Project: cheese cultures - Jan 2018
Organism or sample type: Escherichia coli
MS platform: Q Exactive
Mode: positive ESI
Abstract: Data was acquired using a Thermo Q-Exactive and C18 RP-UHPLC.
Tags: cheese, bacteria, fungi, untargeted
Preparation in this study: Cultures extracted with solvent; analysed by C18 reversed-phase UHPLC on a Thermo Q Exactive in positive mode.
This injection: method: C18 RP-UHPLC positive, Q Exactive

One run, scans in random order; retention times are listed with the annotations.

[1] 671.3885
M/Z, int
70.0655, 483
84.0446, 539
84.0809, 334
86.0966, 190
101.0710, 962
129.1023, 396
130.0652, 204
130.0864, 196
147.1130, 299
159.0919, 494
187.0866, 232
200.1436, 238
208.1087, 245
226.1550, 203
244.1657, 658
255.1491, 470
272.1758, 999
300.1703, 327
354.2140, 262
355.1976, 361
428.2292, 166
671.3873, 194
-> Ion C33H51N8O7+, likely [M+H]+ of C33H50N8O7; structure open. Estimated probability 0.98. RT = 3.4 min.
Peaks:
- 70.0655: C4H8N+
- 84.0446: C4H6NO+
- 84.0809: C5H10N+
- 86.0966: C5H12N+
- 101.0710: C4H9N2O+
- 129.1023: C6H13N2O+
- 130.0652: C9H8N+
- 130.0864: C6H12NO2+
- 147.1130: C6H15N2O2+
- 159.0919: C10H11N2+
- 187.0866: C11H11N2O+
- 200.1436: C14H18N+
- 208.1087: C10H14N3O2+
- 226.1550: C11H20N3O2+
- 244.1657: C11H22N3O3+
- 255.1491: C16H19N2O+
- 272.1758: C16H22N3O+
- 300.1703: C17H22N3O2+
- 354.2140: C16H28N5O4+
- 428.2292: C22H30N5O4+
- 671.3873: C33H51N8O7+ (precursor)

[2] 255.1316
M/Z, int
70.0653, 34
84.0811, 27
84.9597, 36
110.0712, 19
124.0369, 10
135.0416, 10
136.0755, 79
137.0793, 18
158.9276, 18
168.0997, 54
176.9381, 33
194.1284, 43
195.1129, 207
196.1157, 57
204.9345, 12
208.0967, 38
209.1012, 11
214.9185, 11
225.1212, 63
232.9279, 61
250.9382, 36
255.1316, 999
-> Ion C10H20N2NaO4+, likely [M+Na]+ of C10H20N2O4; structure open. Another ion of the same compound would help confirm this. Estimated probability 0.92. RT = 2.9 min.
Peaks:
- 70.0653: C4H8N+ loss of C6H12NNaO4
- 84.0811: C5H10N+ loss of C5H10NNaO4
- 124.0369: C4H7NNaO2+ loss of C6H13NO2
- 135.0416: C6H8NaO2+ loss of C4H12N2O2
- 136.0755: C8H10NO+ loss of C2H10NNaO3
- 168.0997: C7H15NNaO2+ loss of C3H5NO2
- 195.1129: C10H15N2O2+ loss of H5NaO2
- 225.1212: C9H18N2NaO3+ loss of CH2O
- 255.1316: C10H20N2NaO4+ (precursor)

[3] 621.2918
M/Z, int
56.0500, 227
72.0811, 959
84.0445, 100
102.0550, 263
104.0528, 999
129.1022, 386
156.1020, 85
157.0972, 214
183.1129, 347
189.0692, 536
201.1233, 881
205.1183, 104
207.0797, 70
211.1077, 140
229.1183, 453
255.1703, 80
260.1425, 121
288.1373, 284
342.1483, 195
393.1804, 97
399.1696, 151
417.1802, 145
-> Ion C25H45N6O10S+, likely [M+H]+ of C25H44N6O10S; structure open. Estimated probability 1.00. RT = 3.5 min.
Peaks:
- 56.0500: C3H6N+
- 72.0811: C4H10N+
- 84.0445: C4H6NO+
- 102.0550: C4H8NO2+
- 104.0528: C4H10NS+
- 129.1022: C6H13N2O+
- 156.1020: C8H14NO2+
- 157.0972: C7H13N2O2+
- 183.1129: C9H15N2O2+
- 201.1233: C9H17N2O3+
- 205.1183: C8H17N2O4+
- 211.1077: C10H15N2O3+
- 229.1183: C10H17N2O4+
- 255.1703: C13H23N2O3+
- 342.1483: C15H24N3O4S+

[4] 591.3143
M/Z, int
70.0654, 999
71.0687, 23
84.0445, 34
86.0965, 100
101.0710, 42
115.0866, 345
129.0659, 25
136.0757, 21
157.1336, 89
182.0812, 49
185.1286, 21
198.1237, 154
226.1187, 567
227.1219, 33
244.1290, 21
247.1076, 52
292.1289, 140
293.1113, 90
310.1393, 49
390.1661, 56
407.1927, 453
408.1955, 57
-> Ion C28H43N6O8+, likely [M+H]+ of C28H42N6O8; structure open. Estimated probability 1.00. RT = 3.8 min.
Candidates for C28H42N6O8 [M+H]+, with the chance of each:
- CCC(C)C(NC(=O)C(C)N)C(=O)N1CCCC1C(=O)NC(CCC(N)=O)C(=O)NC(Cc1ccc(O)cc1)C(=O)O (in silico) 0.09
- CC(C)CC(NC(=O)C(C)N)C(=O)N1CCCC1C(=O)NC(CCC(N)=O)C(=O)NC(Cc1ccc(O)cc1)C(=O)O (in silico) 0.03
- something else 0.88
Peaks:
- 70.0654: C4H8N+
- 86.0965: C5H12N+
- 101.0710: C4H9N2O+
- 115.0866: C5H11N2O+
- 157.1336: C8H17N2O+
- 182.0812: C9H12NO3+
- 198.1237: C9H16N3O2+
- 226.1187: C10H16N3O3+
- 247.1076: C13H15N2O3+
- 292.1289: C14H18N3O4+
- 310.1393: C14H20N3O5+
- 390.1661: C19H24N3O6+
- 407.1927: C19H27N4O6+ loss of C9H16N2O2

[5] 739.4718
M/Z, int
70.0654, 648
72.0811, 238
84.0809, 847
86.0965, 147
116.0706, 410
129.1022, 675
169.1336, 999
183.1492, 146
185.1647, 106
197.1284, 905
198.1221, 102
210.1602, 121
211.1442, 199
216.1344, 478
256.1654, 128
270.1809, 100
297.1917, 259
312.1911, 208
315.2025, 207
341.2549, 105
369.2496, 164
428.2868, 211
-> Ion C35H63N8O9+, likely [M+H]+ of C35H62N8O9; structure open. Estimated probability 0.96. RT = 3.9 min.
Peaks:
- 70.0654: C4H8N+
- 72.0811: C4H10N+
- 84.0809: C5H10N+
- 86.0965: C5H12N+
- 116.0706: C5H10NO2+
- 129.1022: C6H13N2O+
- 169.1336: C9H17N2O+
- 183.1492: C10H19N2O+
- 185.1647: C10H21N2O+
- 197.1284: C10H17N2O2+
- 198.1221: C7H14N6O+•
- 210.1602: C11H20N3O+
- 211.1442: C11H19N2O2+
- 216.1344: C9H18N3O3+
- 256.1654: C12H22N3O3+
- 270.1809: C13H24N3O3+
- 312.1911: C15H26N3O4+
- 315.2025: C14H27N4O4+
- 341.2549: C17H33N4O3+

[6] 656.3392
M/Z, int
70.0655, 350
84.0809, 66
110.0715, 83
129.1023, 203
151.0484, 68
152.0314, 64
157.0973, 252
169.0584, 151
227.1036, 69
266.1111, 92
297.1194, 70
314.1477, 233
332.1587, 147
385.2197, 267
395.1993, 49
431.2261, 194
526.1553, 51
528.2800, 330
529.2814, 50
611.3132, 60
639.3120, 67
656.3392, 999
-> Ion C30H47N7NaO8+, likely [M+Na]+ of C30H47N7O8; structure open. Another ion of the same compound would help confirm this. Estimated probability 0.93. RT = 3.1 min.
Peaks:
- 70.0655: C4H8N+
- 84.0809: C5H10N+
- 110.0715: C5H8N3+
- 129.1023: C6H13N2O+
- 151.0484: C5H8N2NaO2+
- 157.0973: C7H13N2O2+
- 169.0584: C5H10N2NaO3+
- 266.1111: C10H17N3NaO4+
- 297.1194: C12H17N4O5+
- 314.1477: C15H21N3NaO3+
- 639.3120: C30H44N6NaO8+ loss of NH3
- 656.3392: C30H47N7NaO8+ (precursor)

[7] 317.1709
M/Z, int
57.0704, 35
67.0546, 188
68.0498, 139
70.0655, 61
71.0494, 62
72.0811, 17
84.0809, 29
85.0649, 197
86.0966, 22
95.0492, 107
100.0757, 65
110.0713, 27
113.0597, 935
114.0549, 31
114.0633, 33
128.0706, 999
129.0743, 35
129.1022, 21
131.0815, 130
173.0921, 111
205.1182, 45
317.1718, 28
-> Ion C14H25N2O6+, likely [M+H]+ of C14H24N2O6; structure open. Class: Carboxylic acids and derivatives. Estimated probability 0.90. RT = 3.4 min.
Candidates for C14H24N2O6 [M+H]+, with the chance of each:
- COC(=O)C(CCCN(O)C(=O)C=C(C)CCO)NC(C)=O (in silico) 0.17
- CON(CCCC(NC(C)=O)C(=O)O)C(=O)C=C(C)CCO (in silico) 0.03
- something else 0.80
Peaks:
- 67.0546: C5H7+
- 68.0498: C4H6N+
- 70.0655: C4H8N+
- 71.0494: C4H7O+
- 85.0649: C5H9O+
- 95.0492: C6H7O+
- 100.0757: C5H10NO+
- 113.0597: C6H9O2+
- 128.0706: C6H10NO2+ loss of C8H15NO4
- 131.0815: C5H11N2O2+ loss of C9H14O4
- 173.0921: C7H13N2O3+ loss of C7H12O3
- 205.1182: C8H17N2O4+ loss of C6H8O2
- 317.1718: C14H25N2O6+ (precursor)

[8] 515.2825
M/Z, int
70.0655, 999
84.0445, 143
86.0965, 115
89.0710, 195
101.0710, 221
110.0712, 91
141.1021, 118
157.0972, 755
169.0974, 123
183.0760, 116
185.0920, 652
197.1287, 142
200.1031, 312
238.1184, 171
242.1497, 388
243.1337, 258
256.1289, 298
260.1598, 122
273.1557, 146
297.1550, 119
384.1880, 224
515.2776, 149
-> Ion C22H39N6O8+, likely [M+H]+ of C22H38N6O8; structure open. Estimated probability 0.99. RT = 3.1 min.
Peaks:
- 70.0655: C4H8N+
- 84.0445: C4H6NO+
- 86.0965: C5H12N+
- 89.0710: C3H9N2O+
- 101.0710: C4H9N2O+
- 110.0712: C5H8N3+
- 141.1021: C7H13N2O+
- 157.0972: C7H13N2O2+
- 169.0974: C8H13N2O2+
- 183.0760: C8H11N2O3+
- 185.0920: C8H13N2O3+
- 197.1287: C10H17N2O2+
- 200.1031: C8H14N3O3+
- 238.1184: C11H16N3O3+
- 242.1497: C11H20N3O3+
- 243.1337: C11H19N2O4+
- 256.1289: C11H18N3O4+
- 260.1598: C11H22N3O4+
- 273.1557: C11H21N4O4+
- 384.1880: C16H26N5O6+ loss of C6H13NO2
- 515.2776: C22H39N6O8+ (precursor)

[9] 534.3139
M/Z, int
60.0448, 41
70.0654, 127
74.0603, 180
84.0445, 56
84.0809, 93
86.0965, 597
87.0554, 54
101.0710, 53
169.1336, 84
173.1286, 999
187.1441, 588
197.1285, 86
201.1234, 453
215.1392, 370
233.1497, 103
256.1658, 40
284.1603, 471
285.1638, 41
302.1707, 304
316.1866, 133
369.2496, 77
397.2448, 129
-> Ion C23H44N5O9+, likely [M+H]+ of C23H43N5O9; structure open. Estimated probability 0.92. RT = 3.8 min.
Peaks:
- 60.0448: C2H6NO+
- 70.0654: C4H8N+
- 74.0603: C3H8NO+
- 84.0445: C4H6NO+
- 84.0809: C5H10N+
- 86.0965: C5H12N+
- 87.0554: C3H7N2O+
- 101.0710: C4H9N2O+
- 169.1336: C9H17N2O+
- 173.1286: C8H17N2O2+
- 187.1441: C9H19N2O2+
- 197.1285: C10H17N2O2+
- 201.1234: C9H17N2O3+
- 215.1392: C10H19N2O3+
- 233.1497: C10H21N2O4+
- 256.1658: C12H22N3O3+
- 284.1603: C13H22N3O4+
- 302.1707: C13H24N3O5+
- 316.1866: C14H26N3O5+

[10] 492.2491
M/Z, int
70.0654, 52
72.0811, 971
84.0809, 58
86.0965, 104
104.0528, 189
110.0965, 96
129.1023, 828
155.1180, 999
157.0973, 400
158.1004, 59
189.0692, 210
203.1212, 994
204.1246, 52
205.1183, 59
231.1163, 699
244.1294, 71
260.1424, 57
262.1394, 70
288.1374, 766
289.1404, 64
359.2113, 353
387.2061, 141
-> Ion C20H38N5O7S+, likely [M+H]+ of C20H37N5O7S; structure open. Estimated probability 0.98. RT = 3.3 min.
Candidates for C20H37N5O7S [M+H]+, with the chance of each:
- CSCCC(NC(=O)C(N)C(C)C)C(=O)NCC(=O)NC(C(=O)NC(CO)C(=O)O)C(C)C (in silico) 0.15
- something else 0.85
Peaks:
- 70.0654: C4H8N+
- 72.0811: C4H10N+
- 84.0809: C5H10N+
- 86.0965: C5H12N+
- 104.0528: C4H10NS+
- 110.0965: C7H12N+
- 129.1023: C6H13N2O+
- 155.1180: C8H15N2O+
- 157.0973: C7H13N2O2+
- 203.1212: C9H19N2OS+
- 205.1183: C8H17N2O4+
- 244.1294: C10H18N3O4+
- 262.1394: C10H20N3O5+
- 288.1374: C12H22N3O3S+
- 359.2113: C16H31N4O3S+ loss of C4H7NO4
- 387.2061: C17H31N4O4S+ loss of C3H7NO3

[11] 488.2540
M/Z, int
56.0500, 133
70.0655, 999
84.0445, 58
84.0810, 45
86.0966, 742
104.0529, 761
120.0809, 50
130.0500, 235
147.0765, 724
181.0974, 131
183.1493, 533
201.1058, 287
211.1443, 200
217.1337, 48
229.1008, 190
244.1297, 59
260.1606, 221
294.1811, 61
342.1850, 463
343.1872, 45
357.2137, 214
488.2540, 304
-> Ion C21H38N5O6S+, likely [M+H]+ of C21H37N5O6S; structure open. Estimated probability 0.99. RT = 3.3 min.
Candidates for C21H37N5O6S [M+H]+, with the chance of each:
- CCC(C)C(NC(=O)C1CCCN1C(=O)C(N)CCSC)C(=O)NC(CCC(N)=O)C(=O)O (in silico) 0.09
- CSCCC(N)C(=O)N1CCCC1C(=O)NC(CC(C)C)C(=O)NC(CCC(N)=O)C(=O)O (in silico) 0.03
- something else 0.88
Peaks:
- 56.0500: C3H6N+
- 70.0655: C4H8N+
- 84.0445: C4H6NO+
- 84.0810: C5H10N+
- 86.0966: C5H12N+
- 104.0529: C4H10NS+
- 120.0809: C8H10N+
- 130.0500: C5H8NO3+
- 147.0765: C5H11N2O3+
- 181.0974: C9H13N2O2+
- 183.1493: C10H19N2O+
- 201.1058: C9H17N2OS+
- 211.1443: C11H19N2O2+
- 217.1337: C13H17N2O+
- 244.1297: C10H18N3O4+
- 260.1606: C11H22N3O4+
- 294.1811: C15H24N3O3+ loss of C6H14N2O3S
- 342.1850: C16H28N3O3S+ loss of C5H10N2O3
- 357.2137: C16H29N4O5+ loss of C5H9NOS
- 488.2540: C21H38N5O6S+ (precursor)

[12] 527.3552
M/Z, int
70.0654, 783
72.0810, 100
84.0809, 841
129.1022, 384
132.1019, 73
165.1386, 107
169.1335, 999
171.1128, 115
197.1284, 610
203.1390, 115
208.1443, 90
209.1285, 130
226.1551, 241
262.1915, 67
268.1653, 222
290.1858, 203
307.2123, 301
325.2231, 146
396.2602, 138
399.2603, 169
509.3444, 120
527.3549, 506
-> Ion C25H47N6O6+, likely [M+H]+ of C25H46N6O6; structure open. Estimated probability 1.00. RT = 3.2 min.
Peaks:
- 70.0654: C4H8N+
- 72.0810: C4H10N+
- 84.0809: C5H10N+
- 129.1022: C6H13N2O+
- 132.1019: C6H14NO2+
- 165.1386: C10H17N2+
- 169.1335: C9H17N2O+
- 171.1128: C8H15N2O2+
- 197.1284: C10H17N2O2+
- 203.1390: C9H19N2O3+
- 208.1443: C11H18N3O+
- 209.1285: C11H17N2O2+
- 226.1551: C11H20N3O2+
- 262.1915: C15H24N3O+
- 268.1653: C13H22N3O3+
- 290.1858: C16H24N3O2+
- 325.2231: C16H29N4O3+
- 396.2602: C19H34N5O4+ loss of C6H13NO2
- 399.2603: C19H35N4O5+ loss of C6H12N2O
- 509.3444: C25H45N6O5+ loss of H2O
- 527.3549: C25H47N6O6+ (precursor)

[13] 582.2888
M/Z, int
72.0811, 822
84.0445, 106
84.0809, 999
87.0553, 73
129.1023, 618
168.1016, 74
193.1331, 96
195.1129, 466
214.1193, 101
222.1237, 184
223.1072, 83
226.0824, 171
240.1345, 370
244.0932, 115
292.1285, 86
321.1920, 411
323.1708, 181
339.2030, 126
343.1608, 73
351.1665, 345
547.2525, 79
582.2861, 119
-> Composition C25H40N7O9+; not identified further. Another ion of the same compound would help confirm this. Estimated probability 0.92. RT = 3.0 min.
Peaks:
- 72.0811: C4H10N+
- 84.0445: C4H6NO+
- 84.0809: C5H10N+
- 87.0553: C3H7N2O+
- 129.1023: C6H13N2O+
- 168.1016: C9H14NO2+
- 193.1331: C11H17N2O+
- 195.1129: C10H15N2O2+
- 214.1193: C9H16N3O3+
- 222.1237: C11H16N3O2+
- 223.1072: C11H15N2O3+
- 226.0824: C9H12N3O4+
- 240.1345: C11H18N3O3+
- 292.1285: C14H18N3O4+
- 343.1608: C14H23N4O6+
- 547.2525: C25H35N6O8+ loss of H2O + NH3
- 582.2861: C25H40N7O9+ (precursor)

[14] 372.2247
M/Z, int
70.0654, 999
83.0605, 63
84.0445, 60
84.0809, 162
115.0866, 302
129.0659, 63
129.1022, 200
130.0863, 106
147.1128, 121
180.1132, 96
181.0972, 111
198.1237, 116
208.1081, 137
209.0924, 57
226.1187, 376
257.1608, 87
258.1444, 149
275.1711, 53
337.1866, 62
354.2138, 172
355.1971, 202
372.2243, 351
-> Composition C16H30N5O5+; not identified further. Estimated probability 1.00. RT = 3.4 min.
Peaks:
- 70.0654: C4H8N+
- 83.0605: C4H7N2+
- 84.0445: C4H6NO+
- 84.0809: C5H10N+
- 115.0866: C5H11N2O+
- 129.0659: C5H9N2O2+
- 129.1022: C6H13N2O+
- 130.0863: C6H12NO2+
- 147.1128: C6H15N2O2+
- 180.1132: C9H14N3O+ loss of C7H16N2O4
- 181.0972: C9H13N2O2+ loss of C7H17N3O3
- 198.1237: C9H16N3O2+ loss of C7H14N2O3
- 208.1081: C10H14N3O2+ loss of C6H16N2O3
- 209.0924: C10H13N2O3+ loss of C6H17N3O2
- 226.1187: C10H16N3O3+ loss of C6H14N2O2
- 257.1608: C11H21N4O3+ loss of C5H9NO2
- 258.1444: C11H20N3O4+ loss of C5H10N2O
- 275.1711: C11H23N4O4+ loss of C5H7NO
- 337.1866: C16H25N4O4+ loss of H2O + NH3
- 354.2138: C16H28N5O4+ loss of H2O
- 355.1971: C16H27N4O5+ loss of NH3
- 372.2243: C16H30N5O5+ (precursor)

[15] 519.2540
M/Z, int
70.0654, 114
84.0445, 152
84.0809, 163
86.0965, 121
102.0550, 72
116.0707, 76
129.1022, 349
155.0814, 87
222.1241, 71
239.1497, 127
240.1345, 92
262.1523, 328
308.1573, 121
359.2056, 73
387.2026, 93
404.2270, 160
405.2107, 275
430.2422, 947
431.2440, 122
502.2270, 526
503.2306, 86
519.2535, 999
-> Ion C22H36N6NaO7+, likely [M+Na]+ of C22H36N6O7; structure open. Estimated probability 0.95. RT = 3.2 min.
Peaks:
- 70.0654: C4H8N+
- 84.0445: C4H6NO+
- 84.0809: C5H10N+
- 86.0965: C5H12N+
- 102.0550: C4H8NO2+
- 116.0707: C5H10NO2+
- 129.1022: C6H13N2O+
- 155.0814: C7H11N2O2+
- 222.1241: C11H16N3O2+
- 240.1345: C11H18N3O3+
- 387.2026: C20H27N4O4+ loss of C2H9N2NaO3
- 404.2270: C18H31N5NaO4+ loss of C4H5NO3
- 430.2422: C20H33N5NaO4+ loss of C2H3NO3
- 502.2270: C22H33N5NaO7+ loss of NH3
- 519.2535: C22H36N6NaO7+ (precursor)

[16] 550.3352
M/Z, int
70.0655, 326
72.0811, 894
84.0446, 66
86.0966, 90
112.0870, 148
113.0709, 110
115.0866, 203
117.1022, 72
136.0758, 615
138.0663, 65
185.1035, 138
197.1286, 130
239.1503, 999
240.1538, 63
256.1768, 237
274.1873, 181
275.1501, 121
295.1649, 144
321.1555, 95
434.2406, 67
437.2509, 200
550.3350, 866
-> Ion C26H44N7O6+, likely [M+H]+ of C26H43N7O6; structure open. Estimated probability 0.99. RT = 3.5 min.
Candidates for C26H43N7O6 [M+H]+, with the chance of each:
- CC(C)CC(NC(=O)C(Cc1ccc(O)cc1)NC(=O)C(CCCN=C(N)N)NC(=O)C(N)C(C)C)C(=O)O 0.12
- CCC(C)C(NC(=O)C(Cc1ccc(O)cc1)NC(=O)C(CCCNC(=N)N)NC(=O)C(N)C(C)C)C(=O)O (in silico) 0.03
- something else 0.85
Peaks:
- 70.0655: C4H8N+
- 72.0811: C4H10N+
- 84.0446: C4H6NO+
- 86.0966: C5H12N+
- 112.0870: C5H10N3+
- 113.0709: C5H9N2O+
- 115.0866: C5H11N2O+
- 117.1022: C5H13N2O+
- 136.0758: C8H10NO+
- 138.0663: C6H8N3O+
- 185.1035: C7H13N4O2+
- 197.1286: C10H17N2O2+
- 239.1503: C11H19N4O2+
- 256.1768: C11H22N5O2+
- 274.1873: C11H24N5O3+
- 295.1649: C15H23N2O4+
- 321.1555: C15H21N4O4+
- 434.2406: C21H32N5O5+ loss of C5H12N2O
- 437.2509: C20H33N6O5+ loss of C6H11NO
- 550.3350: C26H44N7O6+ (precursor)

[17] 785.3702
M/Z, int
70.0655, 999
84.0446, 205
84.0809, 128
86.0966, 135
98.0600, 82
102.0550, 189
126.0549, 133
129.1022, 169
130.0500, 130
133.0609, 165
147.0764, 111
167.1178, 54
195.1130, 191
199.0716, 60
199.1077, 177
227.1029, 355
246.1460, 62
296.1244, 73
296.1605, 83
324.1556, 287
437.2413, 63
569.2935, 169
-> Ion C33H53N8O14+, likely [M+H]+ of C33H52N8O14; structure open. Estimated probability 0.96. RT = 3.4 min.
Candidates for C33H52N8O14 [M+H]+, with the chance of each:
- CC(C)CC(NC(=O)C(CCC(=O)O)NC(=O)C1CCCN1C(=O)C1CCCN1C(=O)C(CO)NC(=O)C(N)CCC(=O)O)C(=O)NC(CC(N)=O)C(=O)O (in silico) 0.10
- CCC(C)C(NC(=O)C(CCC(=O)O)NC(=O)C1CCCN1C(=O)C1CCCN1C(=O)C(CO)NC(=O)C(N)CCC(=O)O)C(=O)NC(CC(N)=O)C(=O)O (in silico) 0.04
- something else 0.86
Peaks:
- 70.0655: C4H8N+
- 84.0446: C4H6NO+
- 84.0809: C5H10N+
- 86.0966: C5H12N+
- 98.0600: C5H8NO+
- 102.0550: C4H8NO2+
- 126.0549: C6H8NO2+
- 129.1022: C6H13N2O+
- 130.0500: C5H8NO3+
- 133.0609: C4H9N2O3+
- 147.0764: C5H11N2O3+
- 167.1178: C9H15N2O+
- 195.1130: C10H15N2O2+
- 199.0716: C8H11N2O4+
- 199.1077: C9H15N2O3+
- 227.1029: C10H15N2O4+
- 296.1605: C14H22N3O4+

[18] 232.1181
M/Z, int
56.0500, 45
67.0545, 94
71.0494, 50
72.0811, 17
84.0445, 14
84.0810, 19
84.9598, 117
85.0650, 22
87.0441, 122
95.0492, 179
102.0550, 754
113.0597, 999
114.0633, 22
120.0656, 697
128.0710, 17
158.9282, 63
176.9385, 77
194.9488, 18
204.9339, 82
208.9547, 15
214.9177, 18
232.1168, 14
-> Ion C10H18NO5+, likely [M+H]+ of C10H17NO5; structure open. Estimated probability 0.93. RT = 2.6 min.
Candidates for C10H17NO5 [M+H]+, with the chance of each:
- CC(=CC(=O)N(O)CCCC(=O)O)CCO (in silico) 0.21
- something else 0.79
Peaks:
- 56.0500: C3H6N+ loss of C7H12O5
- 67.0545: C5H7+ loss of C5H11NO5
- 71.0494: C4H7O+ loss of C6H11NO4
- 87.0441: C4H7O2+ loss of C6H11NO3
- 95.0492: C6H7O+ loss of C4H11NO4
- 102.0550: C4H8NO2+ loss of C6H10O3
- 113.0597: C6H9O2+ loss of C4H9NO3
- 120.0656: C4H10NO3+ loss of C6H8O2
- 232.1168: C10H18NO5+ (precursor)

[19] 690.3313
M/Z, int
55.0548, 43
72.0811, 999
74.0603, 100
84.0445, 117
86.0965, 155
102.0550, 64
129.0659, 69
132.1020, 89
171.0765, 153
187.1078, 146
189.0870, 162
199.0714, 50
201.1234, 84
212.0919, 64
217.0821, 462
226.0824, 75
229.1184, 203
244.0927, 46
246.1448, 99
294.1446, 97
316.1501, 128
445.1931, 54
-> Ion C28H48N7O13+, likely [M+H]+ of C28H47N7O13; structure open. Estimated probability 1.00. RT = 3.7 min.
Peaks:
- 55.0548: C4H7+
- 72.0811: C4H10N+
- 74.0603: C3H8NO+
- 84.0445: C4H6NO+
- 86.0965: C5H12N+
- 102.0550: C4H8NO2+
- 129.0659: C5H9N2O2+
- 132.1020: C6H14NO2+
- 171.0765: C7H11N2O3+
- 187.1078: C8H15N2O3+
- 189.0870: C7H13N2O4+
- 199.0714: C8H11N2O4+
- 201.1234: C9H17N2O3+
- 212.0919: C10H14NO4+
- 217.0821: C8H13N2O5+
- 226.0824: C9H12N3O4+
- 229.1184: C10H17N2O4+
- 244.0927: C9H14N3O5+
- 246.1448: C10H20N3O4+
- 294.1446: C14H20N3O4+
- 316.1501: C13H22N3O6+

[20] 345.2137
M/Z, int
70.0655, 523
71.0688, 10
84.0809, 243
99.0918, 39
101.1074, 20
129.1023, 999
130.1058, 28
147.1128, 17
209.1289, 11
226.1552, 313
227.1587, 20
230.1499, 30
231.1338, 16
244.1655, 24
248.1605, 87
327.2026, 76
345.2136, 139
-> Ion C15H29N4O5+, likely [M+H]+ of C15H28N4O5; structure open. Estimated probability 1.00. RT = 3.4 min.
Candidates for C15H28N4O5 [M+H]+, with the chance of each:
- Pro-Lys-Thr, CC(O)C(NC(=O)C(CCCCN)NC(=O)C1CCCN1)C(=O)O 0.46
- something else 0.54
Peaks:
- 70.0655: C4H8N+
- 84.0809: C5H10N+
- 129.1023: C6H13N2O+
- 226.1552: C11H20N3O2+ loss of C4H9NO3
- 248.1605: C10H22N3O4+ loss of C5H7NO
- 327.2026: C15H27N4O4+ loss of H2O
- 345.2136: C15H29N4O5+ (precursor)

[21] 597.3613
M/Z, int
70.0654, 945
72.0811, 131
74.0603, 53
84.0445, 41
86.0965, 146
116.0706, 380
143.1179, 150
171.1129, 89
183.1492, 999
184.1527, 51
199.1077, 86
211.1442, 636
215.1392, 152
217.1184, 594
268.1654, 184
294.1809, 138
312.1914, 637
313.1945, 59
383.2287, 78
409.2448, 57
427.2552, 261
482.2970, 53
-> Ion C28H49N6O8+, likely [M+H]+ of C28H48N6O8; structure open. Estimated probability 0.97. RT = 3.8 min.
Peaks:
- 70.0654: C4H8N+
- 72.0811: C4H10N+
- 74.0603: C3H8NO+
- 84.0445: C4H6NO+
- 86.0965: C5H12N+
- 116.0706: C5H10NO2+
- 143.1179: C7H15N2O+
- 171.1129: C8H15N2O2+
- 183.1492: C10H19N2O+
- 199.1077: C9H15N2O3+
- 211.1442: C11H19N2O2+
- 215.1392: C10H19N2O3+
- 217.1184: C9H17N2O4+
- 268.1654: C13H22N3O3+
- 294.1809: C15H24N3O3+
- 312.1914: C15H26N3O4+
- 383.2287: C18H31N4O5+
- 409.2448: C20H33N4O5+ loss of C8H16N2O3
- 427.2552: C20H35N4O6+ loss of C8H14N2O2
- 482.2970: C23H40N5O6+ loss of C5H9NO2

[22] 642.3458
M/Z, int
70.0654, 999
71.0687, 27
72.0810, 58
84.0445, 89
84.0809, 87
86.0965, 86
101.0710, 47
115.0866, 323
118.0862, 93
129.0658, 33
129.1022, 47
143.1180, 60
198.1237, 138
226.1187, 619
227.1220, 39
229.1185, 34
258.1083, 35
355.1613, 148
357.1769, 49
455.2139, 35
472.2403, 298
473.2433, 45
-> Ion C28H48N7O10+, likely [M+H]+ of C28H47N7O10; structure open. Estimated probability 0.99. RT = 3.8 min.
Peaks:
- 70.0654: C4H8N+
- 72.0810: C4H10N+
- 84.0445: C4H6NO+
- 84.0809: C5H10N+
- 86.0965: C5H12N+
- 101.0710: C4H9N2O+
- 115.0866: C5H11N2O+
- 118.0862: C5H12NO2+
- 129.1022: C6H13N2O+
- 143.1180: C7H15N2O+
- 198.1237: C9H16N3O2+
- 226.1187: C10H16N3O3+
- 472.2403: C20H34N5O8+ loss of C8H14N2O2

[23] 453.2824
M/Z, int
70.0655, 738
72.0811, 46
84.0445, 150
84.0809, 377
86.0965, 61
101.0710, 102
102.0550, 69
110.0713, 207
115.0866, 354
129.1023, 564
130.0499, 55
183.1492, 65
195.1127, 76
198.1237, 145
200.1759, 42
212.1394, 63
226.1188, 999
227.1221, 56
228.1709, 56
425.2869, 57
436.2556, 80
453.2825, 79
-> Ion C21H37N6O5+, likely [M+H]+ of C21H36N6O5; structure open. Class: Carboxylic acids and derivatives. Estimated probability 0.99. RT = 3.6 min.
Candidates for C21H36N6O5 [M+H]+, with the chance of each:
- CC(C)C1NC(=O)C(CCCCN)NC(=O)C(CCC(N)=O)NC(=O)C2CCCN2C1=O (in silico) 0.07
- CC(C)C1NC(=O)C(CCC(N)=O)NC(=O)C2CCCN2C(=O)C(CCCCN)NC1=O (in silico) 0.04
- something else 0.89
Peaks:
- 70.0655: C4H8N+
- 72.0811: C4H10N+
- 84.0445: C4H6NO+
- 84.0809: C5H10N+
- 86.0965: C5H12N+
- 101.0710: C4H9N2O+
- 102.0550: C4H8NO2+
- 110.0713: C5H8N3+
- 115.0866: C5H11N2O+
- 129.1023: C6H13N2O+
- 130.0499: C5H8NO3+
- 183.1492: C10H19N2O+
- 195.1127: C10H15N2O2+
- 198.1237: C9H16N3O2+
- 200.1759: C10H22N3O+
- 212.1394: C10H18N3O2+
- 226.1188: C10H16N3O3+
- 228.1709: C11H22N3O2+
- 425.2869: C20H37N6O4+ loss of CO
- 436.2556: C21H34N5O5+ loss of NH3
- 453.2825: C21H37N6O5+ (precursor)

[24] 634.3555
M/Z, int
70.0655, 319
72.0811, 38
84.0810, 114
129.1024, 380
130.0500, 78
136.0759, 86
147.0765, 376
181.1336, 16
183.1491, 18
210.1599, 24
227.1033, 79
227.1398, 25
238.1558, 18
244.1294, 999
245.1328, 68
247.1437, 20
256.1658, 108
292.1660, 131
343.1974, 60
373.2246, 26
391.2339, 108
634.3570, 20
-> Ion C30H48N7O8+, likely [M+H]+ of C30H47N7O8; structure open. Class: Carboxylic acids and derivatives. Estimated probability 0.98. RT = 3.1 min.
Candidates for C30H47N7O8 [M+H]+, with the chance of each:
- CC(C)C(NC(=O)C(CCCCN)NC(=O)C(N)Cc1ccc(O)cc1)C(=O)N1CCCC1C(=O)NC(CCC(N)=O)C(=O)O (in silico) 0.21
- CC(C)C(NC(=O)C(Cc1ccc(O)cc1)NC(=O)C(N)CCCCN)C(=O)N1CCCC1C(=O)NC(CCC(N)=O)C(=O)O (in silico) 0.04
- something else 0.75
Peaks:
- 70.0655: C4H8N+
- 84.0810: C5H10N+
- 129.1024: C6H13N2O+
- 130.0500: C5H8NO3+
- 136.0759: C8H10NO+
- 147.0765: C5H11N2O3+
- 244.1294: C10H18N3O4+
- 256.1658: C12H22N3O3+
- 292.1660: C15H22N3O3+
- 343.1974: C15H27N4O5+
- 634.3570: C30H48N7O8+ (precursor)
